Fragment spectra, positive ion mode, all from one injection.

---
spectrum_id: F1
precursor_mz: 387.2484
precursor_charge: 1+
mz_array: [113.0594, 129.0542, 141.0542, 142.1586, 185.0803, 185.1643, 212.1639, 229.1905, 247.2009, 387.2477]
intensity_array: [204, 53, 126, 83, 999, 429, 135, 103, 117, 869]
annotation: ["C6H9O2+", "C6H9O3+", "C7H9O3+", "C9H20N+", "C9H13O4+", "C10H21N2O+", "C12H22NO2+", "C12H25N2O2+", "C12H27N2O3+", "C19H35N2O6+ (precursor)"]
Annotation: C19H35N2O6+; most likely C19H34N2O6 as [M+H]+. No structure assigned. Elutes at 2.7 min.

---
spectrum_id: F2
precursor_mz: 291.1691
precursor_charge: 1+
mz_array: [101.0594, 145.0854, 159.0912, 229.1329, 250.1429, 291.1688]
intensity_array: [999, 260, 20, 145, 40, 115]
annotation: ["C5H9O2+", "C7H13O3+", null, "C14H17N2O+ loss of C2H6O2", null, "C16H23N2O3+ (precursor)"]
Annotation: C16H23N2O3+; most likely C16H22N2O3 as [M+H]+. No structure assigned. Elutes at 3.6 min.

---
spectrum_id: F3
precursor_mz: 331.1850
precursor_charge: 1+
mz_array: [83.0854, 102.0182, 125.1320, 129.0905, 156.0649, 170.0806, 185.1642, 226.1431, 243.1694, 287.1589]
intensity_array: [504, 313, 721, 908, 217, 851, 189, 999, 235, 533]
annotation: ["C6H11+", "C3H4NO3+", "C9H17+", "C7H13O2+", "C7H10NO3+", "C8H12NO3+", "C10H21N2O+", "C12H20NO3+", "C12H23N2O3+ loss of C3H4O3", "C13H23N2O5+ loss of C2H4O"]
Annotation: C15H27N2O6+; most likely C15H26N2O6 as [M+H]+. No structure assigned. Elutes at 3.0 min.

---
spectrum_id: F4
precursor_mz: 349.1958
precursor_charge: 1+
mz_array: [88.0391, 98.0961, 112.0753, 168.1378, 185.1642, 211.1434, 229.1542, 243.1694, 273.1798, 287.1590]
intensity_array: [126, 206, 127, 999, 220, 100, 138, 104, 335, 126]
annotation: ["C3H6NO2+", "C6H12N+", "C6H10NO+", "C10H18NO+", "C10H21N2O+", "C11H19N2O2+", "C11H21N2O3+", "C12H23N2O3+", "C13H25N2O4+ loss of C2H4O3", "C13H23N2O5+ loss of C2H6O2"]
Annotation: Ion C15H29N2O7+; neutral C15H28N2O7, RDBE 3; structure open. Elutes at 2.8 min.

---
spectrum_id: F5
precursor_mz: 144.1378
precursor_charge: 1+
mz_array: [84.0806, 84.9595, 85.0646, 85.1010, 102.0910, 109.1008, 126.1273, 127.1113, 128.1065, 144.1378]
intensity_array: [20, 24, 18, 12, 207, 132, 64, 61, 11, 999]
annotation: ["C5H10N+ loss of C3H8O", null, "C5H9O+ loss of C3H9N", "C6H13+ loss of C2H5NO", "C5H12NO+ loss of C3H6", "C8H13+ loss of H2O + NH3", "C8H16N+ loss of H2O", "C8H15O+ loss of NH3", "C7H14NO+ loss of CH4", "C8H18NO+ (precursor)"]
Annotation: C8H18NO+; most likely C8H17NO as [M+H]+. No structure assigned. Elutes at 2.8 min.
Candidates for C8H17NO [M+H]+, with the chance of each: 6-methylheptanamide, CC(C)CCCCC(N)=O 0.15 | Octanamide, CCCCCCCC(N)=O 0.04 | other 0.81

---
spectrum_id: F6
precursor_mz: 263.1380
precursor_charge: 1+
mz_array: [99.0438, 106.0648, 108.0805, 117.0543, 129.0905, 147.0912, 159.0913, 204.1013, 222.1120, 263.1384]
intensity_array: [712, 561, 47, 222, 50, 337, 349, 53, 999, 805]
annotation: ["C5H7O2+", "C7H8N+", "C7H10N+", "C5H9O3+", "C7H13O2+", "C9H11N2+", "C10H11N2+", "C12H14NO2+ loss of C2H5NO", "C12H16NO3+ loss of C2H3N", "C14H19N2O3+ (precursor)"]
Annotation: Ion formula C14H19N2O3+; adduct and structure open. Elutes at 3.0 min.

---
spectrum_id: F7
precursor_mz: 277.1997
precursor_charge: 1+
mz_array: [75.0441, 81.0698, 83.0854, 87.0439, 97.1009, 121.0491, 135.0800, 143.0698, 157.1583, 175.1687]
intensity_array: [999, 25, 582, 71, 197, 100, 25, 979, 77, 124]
annotation: ["C3H7O2+", null, "C6H11+", "C4H7O2+", "C7H13+", "C4H9O4+", null, "C7H11O3+", "C10H21O+", "C10H23O2+"]
Annotation: Best ion formula, uncertain: C14H29O5+. Elutes at 3.3 min.
Candidates for C14H28O5 [M+H]+, with the chance of each: 2-ethyl-2-(4-hydroxy-2-methylpentyl)peroxyhexanoic acid, CCCCC(CC)(OOCC(C)CC(C)O)C(=O)O 0.07 | other 0.93

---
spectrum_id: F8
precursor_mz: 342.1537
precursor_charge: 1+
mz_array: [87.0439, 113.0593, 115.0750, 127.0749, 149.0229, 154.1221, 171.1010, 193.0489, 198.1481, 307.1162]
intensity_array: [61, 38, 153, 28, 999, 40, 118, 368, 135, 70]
annotation: ["C4H7O2+", null, "C6H11O2+", null, "C8H5O3+", "C9H16NO+", "C9H15O3+", "C10H9O4+", "C11H20NO2+", "C16H19O6+ loss of H2O + NH3"]
Annotation: C16H24NO7+; most likely C16H20O7 as [M+NH4]+. No structure assigned. Likely class: Benzene and substituted derivatives. Elutes at 3.5 min.
Candidates for C16H20O7 [M+NH4]+, with the chance of each: O=C1OCCOCCOCCOCCOC(=O)c2cccc1c2 0.35 | C=COCCOCCOCCOC(=O)c1ccccc1C(=O)O (in silico) 0.03 | other 0.62

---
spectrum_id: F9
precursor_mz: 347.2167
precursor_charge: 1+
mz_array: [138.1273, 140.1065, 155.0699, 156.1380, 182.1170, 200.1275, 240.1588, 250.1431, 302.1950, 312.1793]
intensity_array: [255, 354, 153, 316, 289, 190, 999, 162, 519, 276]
annotation: ["C9H16N+", "C8H14NO+", "C8H11O3+", "C9H18NO+", "C10H16NO2+", "C10H18NO3+", "C13H22NO3+", "C14H20NO3+ loss of C2H11NO3", "C15H28NO5+ loss of CH3NO", "C16H26NO5+ loss of H2O + NH3"]
Annotation: Ion formula C16H31N2O6+; adduct and structure open. Elutes at 3.2 min.
Candidates for C16H27NO6 [M+NH4]+, with the chance of each: Gabapentin enacarbil, CC(OC(=O)NCC1(CC(=O)O)CCCCC1)OC(=O)C(C)C 0.13 | other 0.87

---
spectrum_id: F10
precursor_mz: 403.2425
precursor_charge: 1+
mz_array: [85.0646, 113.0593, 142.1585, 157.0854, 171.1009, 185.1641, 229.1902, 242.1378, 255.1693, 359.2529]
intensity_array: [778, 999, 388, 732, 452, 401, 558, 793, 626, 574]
annotation: ["C5H9O+", "C6H9O2+", "C9H20N+", "C8H13O3+", "C9H15O3+", "C10H21N2O+", "C12H25N2O2+", "C12H20NO4+", "C13H23N2O3+", "C18H35N2O5+ loss of CO2"]
Annotation: C19H35N2O7+; most likely C19H34N2O7 as [M+H]+. No structure assigned. Elutes at 3.6 min.

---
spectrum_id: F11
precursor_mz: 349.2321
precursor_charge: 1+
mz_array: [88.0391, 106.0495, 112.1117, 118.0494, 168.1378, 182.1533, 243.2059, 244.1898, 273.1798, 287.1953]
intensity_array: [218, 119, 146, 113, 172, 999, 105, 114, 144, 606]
annotation: ["C3H6NO2+", "C3H8NO3+", "C7H14N+", "C4H8NO3+", "C10H18NO+", "C11H20NO+", "C13H27N2O2+", "C13H26NO3+", "C13H25N2O4+ loss of C3H8O2", "C14H27N2O4+ loss of C2H6O2"]
Annotation: Best ion formula, uncertain: C16H33N2O6+. Elutes at 2.9 min.

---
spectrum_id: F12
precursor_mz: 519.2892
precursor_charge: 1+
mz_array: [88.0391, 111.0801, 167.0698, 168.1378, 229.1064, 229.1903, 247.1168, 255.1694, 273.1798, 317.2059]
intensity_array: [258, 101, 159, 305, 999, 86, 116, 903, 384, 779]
annotation: ["C3H6NO2+", "C7H11O+", "C9H11O3+", "C10H18NO+", "C11H17O5+", "C12H25N2O2+", "C11H19O6+", "C13H23N2O3+", "C13H25N2O4+", "C15H29N2O5+"]
Annotation: C24H43N2O10+; most likely C24H42N2O10 as [M+H]+. No structure assigned. Elutes at 3.3 min.

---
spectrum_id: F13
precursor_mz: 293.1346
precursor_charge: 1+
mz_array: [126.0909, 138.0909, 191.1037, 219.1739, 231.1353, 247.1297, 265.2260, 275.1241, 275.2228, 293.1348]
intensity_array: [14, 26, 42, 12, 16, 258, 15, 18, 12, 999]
annotation: [null, null, "C10H16NaO2+", null, "C13H20NaO2+ loss of CH2O3", "C13H20NaO3+ loss of CH2O2", null, "C14H20NaO4+ loss of H2O", null, "C14H22NaO5+ (precursor)"]
Annotation: Ion formula C14H22NaO5+; adduct and structure open. This ion alone may not settle the call. Elutes at 3.1 min.

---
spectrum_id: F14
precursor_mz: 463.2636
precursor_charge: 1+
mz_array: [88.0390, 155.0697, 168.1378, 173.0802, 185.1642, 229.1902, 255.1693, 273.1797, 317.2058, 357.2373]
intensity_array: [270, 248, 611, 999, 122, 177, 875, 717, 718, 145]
annotation: ["C3H6NO2+", "C8H11O3+", "C10H18NO+", "C8H13O4+", "C10H21N2O+", "C12H25N2O2+", "C13H23N2O3+", "C13H25N2O4+", "C15H29N2O5+", "C18H33N2O5+"]
Annotation: C21H39N2O9+; most likely C21H38N2O9 as [M+H]+. No structure assigned. Elutes at 3.1 min.

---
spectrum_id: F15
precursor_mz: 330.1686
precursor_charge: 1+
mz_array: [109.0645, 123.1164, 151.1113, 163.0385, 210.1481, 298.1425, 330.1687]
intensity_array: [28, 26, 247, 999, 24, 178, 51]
annotation: [null, null, "C10H15O+", "C9H7O3+", null, "C18H20NO3+ loss of CH4O", "C19H24NO4+ (precursor)"]
Annotation: Ion formula C19H24NO4+; adduct and structure open. Elutes at 3.7 min.

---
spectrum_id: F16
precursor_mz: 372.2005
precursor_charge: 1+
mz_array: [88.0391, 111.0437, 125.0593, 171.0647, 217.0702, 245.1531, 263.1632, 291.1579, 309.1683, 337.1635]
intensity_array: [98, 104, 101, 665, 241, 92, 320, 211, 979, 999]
annotation: [null, "C6H7O2+", "C7H9O2+", "C8H11O4+", "C9H13O6+", "C16H21O2+", "C16H23O3+", "C17H23O4+ loss of CH7NO3", "C17H25O5+ loss of CH5NO2", "C18H25O6+ loss of H2O + NH3"]
Annotation: Ion formula C18H30NO7+; adduct and structure open. Elutes at 3.0 min.

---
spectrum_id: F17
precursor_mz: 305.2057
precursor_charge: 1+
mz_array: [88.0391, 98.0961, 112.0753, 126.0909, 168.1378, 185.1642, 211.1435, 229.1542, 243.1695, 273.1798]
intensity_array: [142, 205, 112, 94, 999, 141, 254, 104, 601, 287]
annotation: ["C3H6NO2+", "C6H12N+", "C6H10NO+", "C7H12NO+", "C10H18NO+", "C10H21N2O+", "C11H19N2O2+ loss of C3H10O3", "C11H21N2O3+ loss of C3H8O2", "C12H23N2O3+ loss of C2H6O2", "C13H25N2O4+ loss of CH4O"]
Annotation: C14H29N2O5+; most likely C14H28N2O5 as [M+H]+. No structure assigned. Likely class: Carboxylic acids and derivatives. Elutes at 3.1 min.

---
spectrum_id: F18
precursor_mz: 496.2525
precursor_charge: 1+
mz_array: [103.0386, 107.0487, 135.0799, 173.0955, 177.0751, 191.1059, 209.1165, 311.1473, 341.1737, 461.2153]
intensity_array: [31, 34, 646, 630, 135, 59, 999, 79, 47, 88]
annotation: [null, null, "C9H11O+", "C12H13O+", "C7H13O5+", "C12H15O2+", "C12H17O3+", "C16H23O6+", null, "C25H33O8+ loss of H2O + NH3"]
Annotation: C25H38NO9+; most likely C25H34O9 as [M+NH4]+. No structure assigned. Likely class: Benzene and substituted derivatives. Elutes at 3.2 min.

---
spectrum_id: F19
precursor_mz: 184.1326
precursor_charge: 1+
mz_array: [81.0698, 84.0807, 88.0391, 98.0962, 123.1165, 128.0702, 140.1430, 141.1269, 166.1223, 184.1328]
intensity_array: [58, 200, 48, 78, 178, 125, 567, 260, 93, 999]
annotation: ["C6H9+", "C5H10N+", "C3H6NO2+ loss of C7H12", "C6H12N+ loss of C4H6O2", "C9H15+ loss of CH3NO2", "C6H10NO2+ loss of C4H8", "C9H18N+ loss of CO2", "C9H17O+ loss of HNCO", "C10H16NO+ loss of H2O", "C10H18NO2+ (precursor)"]
Annotation: Ion formula C10H18NO2+; adduct and structure open. Elutes at 2.8 min.

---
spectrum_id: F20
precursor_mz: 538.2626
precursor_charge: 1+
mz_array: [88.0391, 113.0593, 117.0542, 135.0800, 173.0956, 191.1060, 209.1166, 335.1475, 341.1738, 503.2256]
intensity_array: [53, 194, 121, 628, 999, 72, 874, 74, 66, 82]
annotation: [null, "C6H9O2+", "C5H9O3+", "C9H11O+", "C12H13O+", "C12H15O2+", "C12H17O3+", "C18H23O6+", "C21H25O4+", "C27H35O9+ loss of H2O + NH3"]
Annotation: C27H40NO10+; most likely C27H36O10 as [M+NH4]+. No structure assigned. Likely class: Benzene and substituted derivatives. Elutes at 3.6 min.

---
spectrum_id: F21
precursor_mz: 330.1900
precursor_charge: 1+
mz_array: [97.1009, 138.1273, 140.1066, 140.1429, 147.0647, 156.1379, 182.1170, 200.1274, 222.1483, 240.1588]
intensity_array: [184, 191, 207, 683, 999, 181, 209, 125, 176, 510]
annotation: ["C7H13+", "C9H16N+", "C8H14NO+", "C9H18N+", "C6H11O4+", "C9H18NO+", "C10H16NO2+", "C10H18NO3+", "C13H20NO2+", "C13H22NO3+ loss of C3H6O3"]
Annotation: Ion formula C16H28NO6+; adduct and structure open. Elutes at 3.2 min.

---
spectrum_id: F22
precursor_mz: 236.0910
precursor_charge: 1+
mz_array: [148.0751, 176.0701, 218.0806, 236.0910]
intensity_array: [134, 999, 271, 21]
annotation: ["C9H10NO+ loss of C3H4O3", "C10H10NO2+ loss of C2H4O2", "C12H12NO3+ loss of H2O", "C12H14NO4+ (precursor)"]
Annotation: C12H14NO4+; most likely C12H13NO4 as [M+H]+. No structure assigned. Elutes at 2.8 min.
Candidates for C12H13NO4 [M+H]+, with the chance of each: 3-(2-methyl-3-oxo-1,4-benzoxazin-4-yl)propanoic acid, CC1Oc2ccccc2N(CCC(=O)O)C1=O 0.15 | other 0.85

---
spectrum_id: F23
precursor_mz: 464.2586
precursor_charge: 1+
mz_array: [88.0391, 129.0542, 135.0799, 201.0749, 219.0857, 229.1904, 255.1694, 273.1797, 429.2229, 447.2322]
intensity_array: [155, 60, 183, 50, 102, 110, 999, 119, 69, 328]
annotation: ["C3H6NO2+", "C6H9O3+", "C9H11O+", "C9H13O5+", "C9H15O6+", "C12H25N2O2+", "C13H23N2O3+", "C13H25N2O4+", "C20H33N2O8+ loss of H2O + NH3", "C20H35N2O9+ loss of NH3"]
Annotation: Best ion formula, uncertain: C20H38N3O9+. This ion alone may not settle the call. Elutes at 3.5 min.

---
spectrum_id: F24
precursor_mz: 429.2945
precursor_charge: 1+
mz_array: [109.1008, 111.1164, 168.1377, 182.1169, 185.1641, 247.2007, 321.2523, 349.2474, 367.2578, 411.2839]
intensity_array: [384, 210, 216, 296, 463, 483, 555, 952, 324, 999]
annotation: ["C8H13+", "C8H15+", "C10H18NO+", "C10H16NO2+", "C10H21N2O+", "C12H27N2O3+", "C19H33N2O2+", "C20H33N2O3+ loss of C2H8O3", "C20H35N2O4+ loss of C2H6O2", "C22H39N2O5+ loss of H2O"]
Annotation: C22H41N2O6+; most likely C22H40N2O6 as [M+H]+. No structure assigned. Elutes at 3.3 min.

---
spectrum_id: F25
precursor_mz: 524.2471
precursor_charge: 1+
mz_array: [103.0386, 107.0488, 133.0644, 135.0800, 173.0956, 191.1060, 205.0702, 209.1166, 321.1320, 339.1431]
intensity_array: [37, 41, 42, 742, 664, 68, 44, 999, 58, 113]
annotation: [null, "C7H7O+", "C9H9O+", "C9H11O+", "C12H13O+", "C12H15O2+", "C8H13O6+", "C12H17O3+", "C17H21O6+", "C17H23O7+"]
Annotation: C26H38NO10+; most likely C26H34O10 as [M+NH4]+. No structure assigned. Likely class: Benzene and substituted derivatives. Elutes at 3.3 min.

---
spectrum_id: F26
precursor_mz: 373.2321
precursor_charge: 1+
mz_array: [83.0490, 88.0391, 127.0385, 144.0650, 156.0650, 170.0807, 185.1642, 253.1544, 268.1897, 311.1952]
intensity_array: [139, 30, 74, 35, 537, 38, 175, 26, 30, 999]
annotation: ["C5H7O+", null, "C6H7O3+", null, "C7H10NO3+", null, "C10H21N2O+", null, null, "C16H27N2O4+ loss of C2H6O2"]
Annotation: Best ion formula, uncertain: C18H33N2O6+. Elutes at 3.0 min.
Candidates for C18H32N2O6 [M+H]+, with the chance of each: TMC-96, CC(C)CC(=O)NC(C(=O)NC(CC(C)C)C(=O)C1(CO)CO1)C(C)O 0.17 | other 0.83

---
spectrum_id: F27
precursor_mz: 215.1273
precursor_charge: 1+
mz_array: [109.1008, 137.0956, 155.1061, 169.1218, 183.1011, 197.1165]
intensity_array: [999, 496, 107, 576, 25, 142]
annotation: ["C8H13+", "C9H13O+ loss of C2H6O3", "C9H15O2+ loss of C2H4O2", "C10H17O2+ loss of CH2O2", null, "C11H17O3+ loss of H2O"]
Annotation: C11H19O4+; most likely C11H18O4 as [M+H]+. No structure assigned. Likely class: Carboxylic acids and derivatives. Elutes at 3.2 min.

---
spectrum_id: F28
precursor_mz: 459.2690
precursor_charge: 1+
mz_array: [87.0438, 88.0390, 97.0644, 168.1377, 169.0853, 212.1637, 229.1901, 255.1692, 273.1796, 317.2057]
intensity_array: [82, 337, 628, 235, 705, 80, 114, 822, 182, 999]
annotation: ["C4H7O2+", "C3H6NO2+", "C6H9O+", "C10H18NO+", "C9H13O3+", "C12H22NO2+", "C12H25N2O2+", "C13H23N2O3+", "C13H25N2O4+", "C15H29N2O5+"]
Annotation: C22H39N2O8+; most likely C22H38N2O8 as [M+H]+. No structure assigned. Elutes at 3.1 min.

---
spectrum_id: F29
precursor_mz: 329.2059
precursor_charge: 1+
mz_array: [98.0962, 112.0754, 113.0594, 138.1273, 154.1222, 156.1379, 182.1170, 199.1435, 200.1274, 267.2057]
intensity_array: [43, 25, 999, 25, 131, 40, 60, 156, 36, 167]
annotation: ["C6H12N+", null, "C6H9O2+", null, "C9H16NO+", null, "C10H16NO2+", "C10H19N2O2+", null, "C15H27N2O2+ loss of CH2O3"]
Annotation: C16H29N2O5+; most likely C16H28N2O5 as [M+H]+. No structure assigned. Elutes at 3.3 min.

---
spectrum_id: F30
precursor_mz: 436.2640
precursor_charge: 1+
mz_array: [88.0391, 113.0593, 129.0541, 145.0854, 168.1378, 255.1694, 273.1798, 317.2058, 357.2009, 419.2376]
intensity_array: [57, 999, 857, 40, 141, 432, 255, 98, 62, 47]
annotation: ["C3H6NO2+", "C6H9O2+", "C6H9O3+", null, "C10H18NO+", "C13H23N2O3+", "C13H25N2O4+", "C15H29N2O5+", "C17H29N2O6+ loss of C2H9NO2", "C19H35N2O8+ loss of NH3"]
Annotation: Ion formula C19H38N3O8+; adduct and structure open. Elutes at 3.4 min.

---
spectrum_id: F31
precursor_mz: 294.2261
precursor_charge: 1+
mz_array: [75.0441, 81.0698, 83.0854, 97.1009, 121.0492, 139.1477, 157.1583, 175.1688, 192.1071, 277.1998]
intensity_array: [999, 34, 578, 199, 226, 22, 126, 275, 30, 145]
annotation: ["C3H7O2+", null, "C6H11+", "C7H13+", "C4H9O4+", null, "C10H21O+", "C10H23O2+", null, "C14H29O5+ loss of NH3"]
Annotation: Best ion formula, uncertain: C14H32NO5+. Elutes at 3.3 min.

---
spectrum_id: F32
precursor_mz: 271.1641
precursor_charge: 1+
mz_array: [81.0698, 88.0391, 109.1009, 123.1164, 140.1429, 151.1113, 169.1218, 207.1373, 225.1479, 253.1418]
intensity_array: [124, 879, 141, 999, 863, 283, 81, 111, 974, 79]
annotation: ["C6H9+", "C3H6NO2+", "C8H13+", "C9H15+", "C9H18N+", "C10H15O+", "C10H17O2+", null, null, null]
Annotation: Ion formula C13H23N2O4+; adduct and structure open. This ion alone may not settle the call. Elutes at 3.0 min.

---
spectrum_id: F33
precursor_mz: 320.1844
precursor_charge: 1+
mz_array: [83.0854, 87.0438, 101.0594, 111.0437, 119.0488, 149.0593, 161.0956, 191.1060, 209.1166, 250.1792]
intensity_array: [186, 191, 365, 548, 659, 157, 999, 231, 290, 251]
annotation: ["C6H11+", "C4H7O2+", "C5H9O2+", "C6H7O2+", "C8H7O+", "C9H9O2+", "C11H13O+", "C12H15O2+", "C12H17O3+", "C15H24NO2+ loss of C3H2O2"]
Annotation: Ion formula C18H26NO4+; adduct and structure open. Elutes at 3.6 min.

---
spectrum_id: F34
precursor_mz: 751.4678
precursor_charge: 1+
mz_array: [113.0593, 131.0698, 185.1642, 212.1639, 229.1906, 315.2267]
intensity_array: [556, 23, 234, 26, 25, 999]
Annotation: No confident match or formula. Elutes at 2.8 min.

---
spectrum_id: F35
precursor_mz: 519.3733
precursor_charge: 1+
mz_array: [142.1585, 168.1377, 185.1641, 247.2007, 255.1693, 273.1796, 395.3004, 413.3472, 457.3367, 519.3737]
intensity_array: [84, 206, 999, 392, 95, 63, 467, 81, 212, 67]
annotation: ["C9H20N+", "C10H18NO+", "C10H21N2O+", "C12H27N2O3+", "C13H23N2O3+", "C13H25N2O4+", "C20H43O7+", "C22H45N4O3+", "C23H45N4O5+ loss of C2H6O2", "C25H51N4O7+ (precursor)"]
Annotation: C25H51N4O7+; most likely C25H50N4O7 as [M+H]+. No structure assigned. Likely class: Carboxylic acids and derivatives. Elutes at 3.5 min.
Candidates for C25H50N4O7 [M+H]+, with the chance of each: O=C(NCCCCCCCCCNC(=O)OCCO)NCCCCCCCCCNC(=O)OCCO (in silico) 0.20 | other 0.80

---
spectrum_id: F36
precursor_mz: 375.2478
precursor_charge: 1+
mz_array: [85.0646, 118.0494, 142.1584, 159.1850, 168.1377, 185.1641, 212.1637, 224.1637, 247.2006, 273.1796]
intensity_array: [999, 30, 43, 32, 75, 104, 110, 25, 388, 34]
annotation: ["C5H9O+", null, "C9H20N+", null, "C10H18NO+", "C10H21N2O+", "C12H22NO2+", null, "C12H27N2O3+", null]
Annotation: C18H35N2O6+; most likely C18H34N2O6 as [M+H]+. No structure assigned. Elutes at 3.2 min.

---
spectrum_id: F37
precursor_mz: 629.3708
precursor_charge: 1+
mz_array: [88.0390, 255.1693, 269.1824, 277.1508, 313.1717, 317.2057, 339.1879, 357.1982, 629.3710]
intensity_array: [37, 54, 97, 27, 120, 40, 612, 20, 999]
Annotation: Not annotated. Elutes at 3.7 min.

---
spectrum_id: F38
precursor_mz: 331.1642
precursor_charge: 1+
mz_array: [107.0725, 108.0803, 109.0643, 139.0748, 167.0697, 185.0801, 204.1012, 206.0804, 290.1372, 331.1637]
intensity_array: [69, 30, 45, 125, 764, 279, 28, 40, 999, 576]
annotation: [null, null, "C7H9O+", "C8H11O2+", "C9H11O3+", "C9H13O4+", null, "C11H12NO3+", "C16H20NO4+ loss of C2H3N", "C18H23N2O4+ (precursor)"]
Annotation: Ion formula C18H23N2O4+; adduct and structure open. Elutes at 3.6 min.

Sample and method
Sample origin: Homo sapiens
Instrument: Q Exactive
Method: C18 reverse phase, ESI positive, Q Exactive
Clinical group: no disease reported
Material: tooth powder
Extract: methanol-water (1:1)
Project: phase2 1000 teeth
